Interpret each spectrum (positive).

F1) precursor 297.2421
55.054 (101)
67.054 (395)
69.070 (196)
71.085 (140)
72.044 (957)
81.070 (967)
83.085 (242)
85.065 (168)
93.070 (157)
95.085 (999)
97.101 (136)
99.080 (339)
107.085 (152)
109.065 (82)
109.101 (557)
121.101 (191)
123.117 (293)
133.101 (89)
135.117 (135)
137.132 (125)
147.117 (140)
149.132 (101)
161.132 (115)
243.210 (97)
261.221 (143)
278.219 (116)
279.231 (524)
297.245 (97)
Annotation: Ion formula C18H33O3+; adduct and structure open. Retention time: 6.2 min.
Assigned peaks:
55.054 C4H7+
67.054 C5H7+
69.070 C5H9+
71.085 C5H11+
81.070 C6H9+
83.085 C6H11+
85.065 C5H9O+
93.070 C7H9+
95.085 C7H11+
97.101 C7H13+
99.080 C6H11O+
107.085 C8H11+
109.065 C7H9O+
109.101 C8H13+
123.117 C9H15+
133.101 C10H13+
135.117 C10H15+
137.132 C10H17+
147.117 C11H15+
149.132 C11H17+
161.132 C12H17+
243.210 C18H27+
261.221 C18H29O+
279.231 C18H31O2+
297.245 C18H33O3+ (precursor)

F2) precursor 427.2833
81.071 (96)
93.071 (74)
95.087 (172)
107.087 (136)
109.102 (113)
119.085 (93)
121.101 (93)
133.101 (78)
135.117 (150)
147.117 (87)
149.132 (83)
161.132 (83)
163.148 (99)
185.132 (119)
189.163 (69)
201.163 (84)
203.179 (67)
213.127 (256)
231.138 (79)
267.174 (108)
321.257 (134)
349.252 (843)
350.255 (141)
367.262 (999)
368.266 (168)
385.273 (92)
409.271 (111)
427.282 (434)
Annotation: Ion formula C27H39O4+; adduct and structure open. Retention time: 6.2 min.
Assigned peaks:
119.085 C9H11+
133.101 C10H13+
135.117 C10H15+
147.117 C11H15+
149.132 C11H17+
161.132 C12H17+
163.148 C12H19+
185.132 C14H17+
189.163 C14H21+
201.163 C15H21+
203.179 C15H23+
213.127 C15H17O+
231.138 C15H19O2+
267.174 C19H23O+
321.257 C24H33+
349.252 C25H33O+
367.262 C25H35O2+
385.273 C25H37O3+
427.282 C27H39O4+ (precursor)

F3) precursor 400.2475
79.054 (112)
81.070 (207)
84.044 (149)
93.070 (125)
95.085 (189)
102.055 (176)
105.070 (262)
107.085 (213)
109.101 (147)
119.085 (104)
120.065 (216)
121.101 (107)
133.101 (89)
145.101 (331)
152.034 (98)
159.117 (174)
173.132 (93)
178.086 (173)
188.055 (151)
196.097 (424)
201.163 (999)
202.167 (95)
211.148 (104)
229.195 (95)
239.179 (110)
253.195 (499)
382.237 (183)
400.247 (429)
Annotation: Ion C24H34NO4+, likely [M+H]+ of C24H33NO4; structure open. Retention time: 6.3 min.
Assigned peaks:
79.054 C6H7+
81.070 C6H9+
84.044 C4H6NO+
93.070 C7H9+
95.085 C7H11+
102.055 C4H8NO2+
105.070 C8H9+
107.085 C8H11+
109.101 C8H13+
119.085 C9H11+
120.065 C4H10NO3+
133.101 C10H13+
145.101 C11H13+
152.034 C7H6NO3+
159.117 C12H15+
173.132 C13H17+
178.086 C10H12NO2+
196.097 C10H14NO3+
201.163 C15H21+
211.148 C16H19+
229.195 C17H25+
239.179 C18H23+
253.195 C19H25+
382.237 C24H32NO3+
400.247 C24H34NO4+ (precursor)
Candidates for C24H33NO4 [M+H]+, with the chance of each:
Altersetin, CC=CC=CC1C=CC2CC(C)CCC2C1(C)C(O)=C1C(=O)NC(C(C)O)C1=O 30%
CC=CC=CC1C=CC2CC(C)CCC2C1(C)C(O)=C1C(=O)C(CO)N(C)C1=O 5%
other 65%

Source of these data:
Species: Alternaria
Mass spectrometer: Q Exactive
Time: 3 weeks
Method: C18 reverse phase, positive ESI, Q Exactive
Material: fungal culture extract
Extract: ethyl acetate
Project: Chemical and Genetic Fungal Diversity
Keywords: LCMS, ALTERNARIA
Accession: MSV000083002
